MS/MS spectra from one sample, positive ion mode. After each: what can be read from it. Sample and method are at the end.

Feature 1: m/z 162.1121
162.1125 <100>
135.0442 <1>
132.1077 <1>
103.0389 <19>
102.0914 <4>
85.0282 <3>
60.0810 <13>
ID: Composition C7H16NO3+; not identified further. (p = 1.00).

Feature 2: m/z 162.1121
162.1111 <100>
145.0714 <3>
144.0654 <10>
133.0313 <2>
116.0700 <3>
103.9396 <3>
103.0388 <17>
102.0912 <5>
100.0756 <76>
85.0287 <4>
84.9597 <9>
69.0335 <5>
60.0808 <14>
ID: Main product ions: 103.0388 C4H7O3+, 100.0756 C5H10NO+. Composition C7H16NO3+; not identified further. (p = 1.00).

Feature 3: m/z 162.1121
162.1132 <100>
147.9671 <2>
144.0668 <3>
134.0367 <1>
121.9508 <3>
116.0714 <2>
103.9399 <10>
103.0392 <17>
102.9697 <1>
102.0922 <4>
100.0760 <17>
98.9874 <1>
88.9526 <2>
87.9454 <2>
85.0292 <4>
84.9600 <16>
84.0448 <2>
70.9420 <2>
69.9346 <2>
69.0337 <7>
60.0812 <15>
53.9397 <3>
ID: Composition C7H16NO3+; not identified further. (p = 0.99).

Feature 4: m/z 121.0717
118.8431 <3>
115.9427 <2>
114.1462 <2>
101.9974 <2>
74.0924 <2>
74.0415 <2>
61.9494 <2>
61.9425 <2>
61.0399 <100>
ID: Composition C2H9N4O2+; not identified further. (p = 0.99).

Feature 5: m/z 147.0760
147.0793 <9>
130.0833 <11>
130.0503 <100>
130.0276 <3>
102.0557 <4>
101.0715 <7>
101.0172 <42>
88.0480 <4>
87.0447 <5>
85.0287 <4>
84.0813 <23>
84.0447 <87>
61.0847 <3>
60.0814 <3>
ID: C5H10N2O3, seen as [M+H]+. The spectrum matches Glutamine, N=C(O)CCC(N)C(=O)O (MSI level 2). Belongs to Organic acids and derivatives > Carboxylic acids and derivatives.

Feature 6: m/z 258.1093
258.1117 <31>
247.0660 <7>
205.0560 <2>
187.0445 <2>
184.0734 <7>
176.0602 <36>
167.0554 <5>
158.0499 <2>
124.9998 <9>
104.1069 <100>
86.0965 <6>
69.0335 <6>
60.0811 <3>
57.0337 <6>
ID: Assigned ions: 184.0734 C5H15NO4P+, 124.9998 C2H6O4P+, 104.1069 C5H14NO+, 86.0965 C5H12N+. Composition C8H21NO6P+; not identified further. Class: Glycerophospholipids. (p = 0.99).

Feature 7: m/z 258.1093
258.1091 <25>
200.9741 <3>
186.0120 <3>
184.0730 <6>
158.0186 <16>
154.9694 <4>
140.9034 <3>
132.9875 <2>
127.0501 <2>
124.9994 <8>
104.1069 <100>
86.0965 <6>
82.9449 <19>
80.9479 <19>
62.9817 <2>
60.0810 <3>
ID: Composition C8H21NO6P+; not identified further. Class: Glycerophospholipids. (p = 1.00).

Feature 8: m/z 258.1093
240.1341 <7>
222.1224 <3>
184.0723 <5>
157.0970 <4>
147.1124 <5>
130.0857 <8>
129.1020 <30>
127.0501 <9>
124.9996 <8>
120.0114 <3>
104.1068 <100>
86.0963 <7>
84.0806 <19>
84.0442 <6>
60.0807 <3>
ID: Composition C8H21NO6P+; not identified further. (p = 0.99).

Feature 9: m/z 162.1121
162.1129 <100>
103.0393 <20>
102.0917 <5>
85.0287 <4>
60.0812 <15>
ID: Composition C7H16NO3+; not identified further. (p = 1.00).

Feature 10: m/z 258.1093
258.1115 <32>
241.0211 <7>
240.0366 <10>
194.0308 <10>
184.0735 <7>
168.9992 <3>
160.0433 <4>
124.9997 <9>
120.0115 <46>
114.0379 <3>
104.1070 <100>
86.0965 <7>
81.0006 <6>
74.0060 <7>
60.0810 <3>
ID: Fragment formulas: 124.9997 C2H6O4P+, 104.1070 C5H14NO+. Composition C8H21NO6P+; not identified further. Class: Glycerophospholipids. (p = 0.92).

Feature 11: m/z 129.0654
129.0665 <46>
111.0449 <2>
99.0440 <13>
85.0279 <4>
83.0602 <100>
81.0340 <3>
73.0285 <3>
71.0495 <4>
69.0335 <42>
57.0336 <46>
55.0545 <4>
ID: Ion C5H9N2O2+, likely [M+H]+ of C5H8N2O2; structure open. Class: Carboxylic acids and derivatives. (p = 0.83).
Possible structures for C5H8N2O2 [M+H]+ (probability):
- 1,4,5,6-tetrahydropyridazine-6-carboxylic acid, O=C(O)C1CCC=NN1: 9%
- 3-methyl-4,5-dihydro-1H-pyrazole-5-carboxylic acid, CC1=NNC(C(=O)O)C1: 8%
- 1,2,5,6-tetrahydropyrimidine-6-carboxylic acid, O=C(O)C1CC=NCN1: 7%
- 2-Amino-4-cyanobutanoic acid, N#CCCC(N)C(=O)O: 6%
- not listed: 70%

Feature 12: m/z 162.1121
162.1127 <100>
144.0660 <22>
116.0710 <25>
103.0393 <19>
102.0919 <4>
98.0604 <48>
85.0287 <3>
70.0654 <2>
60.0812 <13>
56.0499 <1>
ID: Composition C7H16NO3+; not identified further. (p = 1.00).

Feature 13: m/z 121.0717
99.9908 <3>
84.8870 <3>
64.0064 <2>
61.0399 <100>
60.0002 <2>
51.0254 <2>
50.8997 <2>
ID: Composition C2H9N4O2+; not identified further. (p = 0.99).

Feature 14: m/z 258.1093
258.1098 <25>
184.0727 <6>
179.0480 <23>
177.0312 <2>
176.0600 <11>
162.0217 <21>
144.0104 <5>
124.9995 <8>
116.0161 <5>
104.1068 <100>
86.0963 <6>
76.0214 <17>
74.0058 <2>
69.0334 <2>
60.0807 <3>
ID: Composition C8H21NO6P+; not identified further. Class: Glycerophospholipids. (p = 0.92).

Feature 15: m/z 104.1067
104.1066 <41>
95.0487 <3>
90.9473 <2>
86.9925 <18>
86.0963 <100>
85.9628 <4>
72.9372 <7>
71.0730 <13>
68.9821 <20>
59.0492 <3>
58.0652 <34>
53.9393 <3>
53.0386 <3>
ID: Composition C5H14NO+; not identified further. Class: Organonitrogen compounds. Possibly formed in the source. (p = 0.99).

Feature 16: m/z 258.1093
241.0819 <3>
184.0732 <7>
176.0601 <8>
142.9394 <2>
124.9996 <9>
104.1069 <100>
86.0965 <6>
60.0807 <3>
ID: Assigned ions: 184.0732 C5H15NO4P+, 124.9996 C2H6O4P+, 104.1069 C5H14NO+, 86.0965 C5H12N+. [M]+ of Glycero-3-phosphocholine (C8H21NO6P); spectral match. OC(CO)COP(=O)(O)OCC[N+](C)(C)C. Compound class: Glycerophospholipids.

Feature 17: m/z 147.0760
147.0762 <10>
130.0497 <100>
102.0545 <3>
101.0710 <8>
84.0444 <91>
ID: C5H10N2O3, seen as [M+H]+. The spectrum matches Glutamine, NC(CCC(=N)O)C(=O)O (MSI level 2). Compound class: Organic acids and derivatives / Carboxylic acids and derivatives.

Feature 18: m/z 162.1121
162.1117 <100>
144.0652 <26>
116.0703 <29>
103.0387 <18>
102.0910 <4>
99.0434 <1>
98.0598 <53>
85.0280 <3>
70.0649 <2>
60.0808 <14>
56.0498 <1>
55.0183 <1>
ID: Fragments: 116.0703 C5H10NO2+, 103.0387 C4H7O3+, 98.0598 C5H8NO+, 60.0808 C3H10N+. Composition C7H16NO3+; not identified further. (p = 1.00).

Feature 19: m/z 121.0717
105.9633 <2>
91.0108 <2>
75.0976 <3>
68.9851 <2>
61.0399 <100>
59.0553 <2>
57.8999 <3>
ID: Composition C2H9N4O2+; not identified further. (p = 0.99).

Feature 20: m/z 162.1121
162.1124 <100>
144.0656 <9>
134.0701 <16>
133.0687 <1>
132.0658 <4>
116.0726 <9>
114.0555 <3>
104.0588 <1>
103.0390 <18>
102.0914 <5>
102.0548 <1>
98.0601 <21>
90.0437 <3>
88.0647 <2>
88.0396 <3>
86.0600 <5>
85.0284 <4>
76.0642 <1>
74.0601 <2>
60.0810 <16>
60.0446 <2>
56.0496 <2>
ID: Assigned ions: 103.0390 C4H7O3+, 98.0601 C5H8NO+, 86.0600 C4H8NO+, 60.0810 C3H10N+. Composition C7H16NO3+; not identified further. (p = 1.00).
